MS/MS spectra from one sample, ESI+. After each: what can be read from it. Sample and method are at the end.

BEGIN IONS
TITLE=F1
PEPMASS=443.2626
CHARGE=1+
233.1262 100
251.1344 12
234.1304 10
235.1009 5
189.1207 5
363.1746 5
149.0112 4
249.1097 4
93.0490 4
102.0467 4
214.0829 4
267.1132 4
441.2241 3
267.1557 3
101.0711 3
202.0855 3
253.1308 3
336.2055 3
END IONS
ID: Ion formula C22H36N4NaO4+; adduct and structure open. (p = 0.97). Eluted at 153 s.
Peaks: 189.1207 C8H17N2O3+; 251.1344 C11H20N2NaO3+

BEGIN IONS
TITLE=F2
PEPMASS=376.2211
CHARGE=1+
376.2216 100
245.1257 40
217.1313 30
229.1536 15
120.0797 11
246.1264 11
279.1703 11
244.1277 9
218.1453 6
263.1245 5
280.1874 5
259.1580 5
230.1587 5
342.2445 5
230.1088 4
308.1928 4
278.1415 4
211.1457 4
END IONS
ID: C20H30N3O4+; most likely C20H29N3O4 as [M+H]+. No structure assigned. (p = 0.96). Eluted at 177 s.
Peaks: 120.0797 C8H10N+; 217.1313 C13H17N2O+; 229.1536 C11H21N2O3+; 244.1277 C10H18N3O4+; 245.1257 C14H17N2O2+; 263.1245 C15H19O4+; 279.1703 C15H23N2O3+ loss of C5H7NO; 280.1874 C16H26NO3+ loss of C4H4N2O; 308.1928 C16H26N3O3+ loss of C4H4O; 376.2216 C20H30N3O4+ precursor

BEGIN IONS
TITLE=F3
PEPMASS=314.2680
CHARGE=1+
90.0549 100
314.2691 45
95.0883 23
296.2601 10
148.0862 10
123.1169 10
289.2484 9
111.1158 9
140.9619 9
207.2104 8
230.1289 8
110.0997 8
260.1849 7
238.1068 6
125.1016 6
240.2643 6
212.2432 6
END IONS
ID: C18H36NO3+; most likely C18H35NO3 as [M+H]+. No structure assigned. Class: Carboxylic acids and derivatives. (p = 0.92). Eluted at 394 s.
Peaks: 90.0549 C3H8NO2+; 111.1158 C8H15+; 123.1169 C9H15+; 207.2104 C15H27+; 296.2601 C18H34NO2+ loss of H2O; 314.2691 C18H36NO3+ precursor
Possible structures for C18H35NO3 [M+H]+ (probability): 2-(pentadecanoylamino)propanoic acid, CCCCCCCCCCCCCCC(=O)NC(C)C(=O)O 0.09; not listed 0.91

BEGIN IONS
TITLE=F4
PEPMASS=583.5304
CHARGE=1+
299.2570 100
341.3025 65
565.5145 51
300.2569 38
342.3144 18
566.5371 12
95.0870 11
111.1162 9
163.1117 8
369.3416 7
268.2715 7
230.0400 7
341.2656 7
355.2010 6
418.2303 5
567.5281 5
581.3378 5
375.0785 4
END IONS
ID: Best ion formula, uncertain: C36H71O5+. Eluted at 579 s.
Peaks: 95.0870 C7H11+; 111.1162 C8H15+; 163.1117 C11H15O+; 299.2570 C18H35O3+; 341.2656 C20H37O4+; 341.3025 C21H41O3+; 565.5145 C36H69O4+ loss of H2O

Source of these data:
Sample origin: Staphylococcus aureus
Mass spectrometer: maXis
Material: bacterial isolate extract
Clinical group: atopic dermatitis
Extract: ethyl acetate/methanol 50/50, SPE Oasis HLB
Project: Staphylococcus aureus with Solid Phase Extraction
